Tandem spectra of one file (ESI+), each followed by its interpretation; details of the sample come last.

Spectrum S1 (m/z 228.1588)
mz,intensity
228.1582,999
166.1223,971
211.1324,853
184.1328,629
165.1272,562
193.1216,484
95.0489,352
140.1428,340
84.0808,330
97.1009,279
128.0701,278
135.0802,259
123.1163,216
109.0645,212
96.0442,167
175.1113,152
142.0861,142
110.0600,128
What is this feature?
Composition C12H22NO3+; not identified further. Eluted at 3.0 min.
Peaks:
m/z 228.1582 C12H22NO3+ (precursor)
m/z 211.1324 C12H19O3+ loss of NH3
m/z 193.1216 C12H17O2+ loss of H2O + NH3
m/z 184.1328 C10H18NO2+ loss of C2H4O
m/z 175.1113 C12H15O+ loss of 2 H2O + NH3
m/z 166.1223 C10H16NO+ loss of C2H6O2
m/z 165.1272 C11H17O+ loss of CH5NO2
m/z 135.0802 C9H11O+ loss of C3H11NO2
m/z 123.1163 C9H15+
m/z 109.0645 C7H9O+
m/z 97.1009 C7H13+
m/z 95.0489 C6H7O+

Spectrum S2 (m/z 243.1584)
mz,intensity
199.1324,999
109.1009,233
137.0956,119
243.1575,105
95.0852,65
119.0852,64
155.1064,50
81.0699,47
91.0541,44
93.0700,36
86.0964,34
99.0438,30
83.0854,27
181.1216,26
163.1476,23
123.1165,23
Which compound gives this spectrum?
Composition C13H23O4+; not identified further. Eluted at 3.0 min.
Peaks:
m/z 243.1575 C13H23O4+ (precursor)
m/z 199.1324 C11H19O3+ loss of C2H4O
m/z 155.1064 C9H15O2+ loss of C4H8O2
m/z 137.0956 C9H13O+
m/z 119.0852 C9H11+
m/z 109.1009 C8H13+
m/z 95.0852 C7H11+
m/z 91.0541 C7H7+
m/z 81.0699 C6H9+
Candidates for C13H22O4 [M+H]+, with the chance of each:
ethenyl 8-(1,3-dioxolan-2-yl)octanoate, C=COC(=O)CCCCCCCC1OCCO1: 0.26
C=COCCOC(=O)CCCCCCCC=O (in silico): 0.07
O=C1CCCCCCC=COCCOCCO1 (in silico): 0.04
other: 0.63

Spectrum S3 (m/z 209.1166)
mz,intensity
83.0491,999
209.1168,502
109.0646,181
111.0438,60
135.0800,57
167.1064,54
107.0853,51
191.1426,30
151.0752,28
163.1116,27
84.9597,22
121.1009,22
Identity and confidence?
Composition C12H17O3+; not identified further. Eluted at 3.0 min.
Peaks:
m/z 209.1168 C12H17O3+ (precursor)
m/z 167.1064 C10H15O2+ loss of C2H2O
m/z 135.0800 C9H11O+ loss of C3H6O2
m/z 111.0438 C6H7O2+ loss of C6H10O
m/z 109.0646 C7H9O+
m/z 107.0853 C8H11+
m/z 83.0491 C5H7O+

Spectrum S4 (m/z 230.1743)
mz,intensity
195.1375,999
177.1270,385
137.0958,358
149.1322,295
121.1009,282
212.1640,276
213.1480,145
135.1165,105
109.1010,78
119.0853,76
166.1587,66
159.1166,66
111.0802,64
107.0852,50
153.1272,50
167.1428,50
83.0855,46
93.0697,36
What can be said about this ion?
Composition C12H24NO3+; not identified further. Likely class: Lactones. Eluted at 3.1 min.
Peaks:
m/z 213.1480 C12H21O3+ loss of NH3
m/z 212.1640 C12H22NO2+ loss of H2O
m/z 195.1375 C12H19O2+ loss of H2O + NH3
m/z 177.1270 C12H17O+ loss of 2 H2O + NH3
m/z 167.1428 C11H19O+ loss of CH5NO2
m/z 166.1587 C11H20N+ loss of CH2O2 + H2O
m/z 159.1166 C12H15+ loss of H9NO3
m/z 153.1272 C10H17O+ loss of C2H7NO2
m/z 149.1322 C11H17+ loss of CH7NO3
m/z 137.0958 C9H13O+ loss of C3H11NO2
m/z 135.1165 C10H15+ loss of C2H9NO3
m/z 121.1009 C9H13+
m/z 119.0853 C9H11+
m/z 111.0802 C7H11O+
m/z 109.1010 C8H13+
m/z 107.0852 C8H11+
m/z 83.0855 C6H11+

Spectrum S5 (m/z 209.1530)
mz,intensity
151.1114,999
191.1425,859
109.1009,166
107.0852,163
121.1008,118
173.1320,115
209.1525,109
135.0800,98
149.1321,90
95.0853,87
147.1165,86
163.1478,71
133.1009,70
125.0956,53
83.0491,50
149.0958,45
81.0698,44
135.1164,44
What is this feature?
Composition C13H21O2+; not identified further. Eluted at 3.1 min.
Peaks:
m/z 209.1525 C13H21O2+ (precursor)
m/z 191.1425 C13H19O+ loss of H2O
m/z 173.1320 C13H17+ loss of 2 H2O
m/z 163.1478 C12H19+ loss of CH2O2
m/z 151.1114 C10H15O+ loss of C3H6O
m/z 149.1321 C11H17+ loss of C2H4O2
m/z 149.0958 C10H13O+ loss of C3H8O
m/z 147.1165 C11H15+ loss of C2H6O2
m/z 135.1164 C10H15+ loss of C3H6O2
m/z 135.0800 C9H11O+ loss of C4H10O
m/z 133.1009 C10H13+ loss of C3H8O2
m/z 125.0956 C8H13O+ loss of C5H8O
m/z 121.1008 C9H13+ loss of C4H8O2
m/z 109.1009 C8H13+
m/z 107.0852 C8H11+
m/z 95.0853 C7H11+
m/z 83.0491 C5H7O+
m/z 81.0698 C6H9+

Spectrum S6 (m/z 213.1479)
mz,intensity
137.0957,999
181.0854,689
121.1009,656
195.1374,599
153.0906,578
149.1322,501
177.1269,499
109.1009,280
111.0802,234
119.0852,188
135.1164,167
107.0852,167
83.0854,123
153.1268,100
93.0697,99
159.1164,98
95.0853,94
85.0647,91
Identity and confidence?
Likely formula C12H20O3 ([M+H]+, ion C12H21O3+). Eluted at 3.1 min.
Peaks:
m/z 195.1374 C12H19O2+ loss of H2O
m/z 177.1269 C12H17O+ loss of 2 H2O
m/z 159.1164 C12H15+ loss of 3 H2O
m/z 153.1268 C10H17O+ loss of C2H4O2
m/z 153.0906 C9H13O2+ loss of C3H8O
m/z 149.1322 C11H17+ loss of CH2O2 + H2O
m/z 137.0957 C9H13O+ loss of C3H8O2
m/z 135.1164 C10H15+ loss of C2H6O3
m/z 121.1009 C9H13+ loss of C3H8O3
m/z 119.0852 C9H11+ loss of C3H10O3
m/z 111.0802 C7H11O+
m/z 109.1009 C8H13+
m/z 107.0852 C8H11+
m/z 95.0853 C7H11+
m/z 93.0697 C7H9+
m/z 85.0647 C5H9O+
m/z 83.0854 C6H11+

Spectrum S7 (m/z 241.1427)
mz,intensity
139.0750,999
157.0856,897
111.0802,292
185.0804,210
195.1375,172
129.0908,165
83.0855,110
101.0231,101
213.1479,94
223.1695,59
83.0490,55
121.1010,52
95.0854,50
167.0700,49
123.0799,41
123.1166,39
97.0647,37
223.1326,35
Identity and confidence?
Composition C13H21O4+; not identified further. Eluted at 3.2 min.
Peaks:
m/z 213.1479 C12H21O3+ loss of CO
m/z 195.1375 C12H19O2+ loss of CH2O2
m/z 185.0804 C9H13O4+ loss of C4H8
m/z 167.0700 C9H11O3+ loss of C4H10O
m/z 157.0856 C8H13O3+ loss of C5H8O
m/z 139.0750 C8H11O2+
m/z 129.0908 C7H13O2+
m/z 123.0799 C8H11O+
m/z 121.1010 C9H13+
m/z 111.0802 C7H11O+
m/z 101.0231 C4H5O3+
m/z 95.0854 C7H11+
m/z 83.0855 C6H11+
m/z 83.0490 C5H7O+

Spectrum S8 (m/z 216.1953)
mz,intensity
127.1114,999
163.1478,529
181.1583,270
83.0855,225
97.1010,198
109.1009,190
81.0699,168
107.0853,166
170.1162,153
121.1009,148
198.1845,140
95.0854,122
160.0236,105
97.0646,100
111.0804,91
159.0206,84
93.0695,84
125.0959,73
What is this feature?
Composition C12H26NO2+; not identified further. Eluted at 3.2 min.
Peaks:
m/z 198.1845 C12H24NO+ loss of H2O
m/z 181.1583 C12H21O+ loss of H2O + NH3
m/z 163.1478 C12H19+ loss of 2 H2O + NH3
m/z 127.1114 C8H15O+ loss of C4H11NO
m/z 121.1009 C9H13+ loss of C3H13NO2
m/z 111.0804 C7H11O+
m/z 109.1009 C8H13+
m/z 107.0853 C8H11+
m/z 97.1010 C7H13+
m/z 97.0646 C6H9O+
m/z 95.0854 C7H11+
m/z 93.0695 C7H9+
m/z 83.0855 C6H11+
m/z 81.0699 C6H9+

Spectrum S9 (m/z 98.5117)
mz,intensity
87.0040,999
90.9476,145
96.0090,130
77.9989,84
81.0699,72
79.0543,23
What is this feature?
Unknown. Eluted at 3.2 min.

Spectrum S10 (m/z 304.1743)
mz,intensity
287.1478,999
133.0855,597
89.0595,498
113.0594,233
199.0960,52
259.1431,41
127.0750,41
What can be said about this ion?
Composition C14H26NO6+; not identified further. Eluted at 3.2 min.
Peaks:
m/z 287.1478 C14H23O6+ loss of NH3
m/z 199.0960 C10H15O4+
m/z 133.0855 C6H13O3+
m/z 127.0750 C7H11O2+
m/z 113.0594 C6H9O2+
m/z 89.0595 C4H9O2+

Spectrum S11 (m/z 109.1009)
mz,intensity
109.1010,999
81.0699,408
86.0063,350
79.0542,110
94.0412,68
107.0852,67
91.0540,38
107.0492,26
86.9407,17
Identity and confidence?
Composition C8H13+; not identified further. May be an in-source fragment. Eluted at 3.2 min.
Peaks:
m/z 109.1010 C8H13+ (precursor)
m/z 81.0699 C6H9+ loss of C2H4
m/z 79.0542 C6H7+ loss of C2H6

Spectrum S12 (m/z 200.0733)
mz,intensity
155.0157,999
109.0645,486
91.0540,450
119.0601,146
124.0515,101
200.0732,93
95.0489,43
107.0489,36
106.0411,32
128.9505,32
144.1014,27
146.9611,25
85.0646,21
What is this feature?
Composition C9H14NO2S+; not identified further. Likely class: Benzene and substituted derivatives. Eluted at 3.3 min.
Peaks:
m/z 200.0732 C9H14NO2S+ (precursor)
m/z 155.0157 C7H7O2S+ loss of C2H7N
m/z 124.0515 C7H8O2+•
m/z 109.0645 C7H9O+ loss of C2H5NOS
m/z 95.0489 C6H7O+
m/z 91.0540 C7H7+

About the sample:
Organism: Homo sapiens
Acquired on: Q Exactive
Method: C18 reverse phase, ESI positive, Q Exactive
Material: tooth powder
Extract: methanol-water (1:1)
Clinical group: no disease reported
Title: phase2 1000 teeth
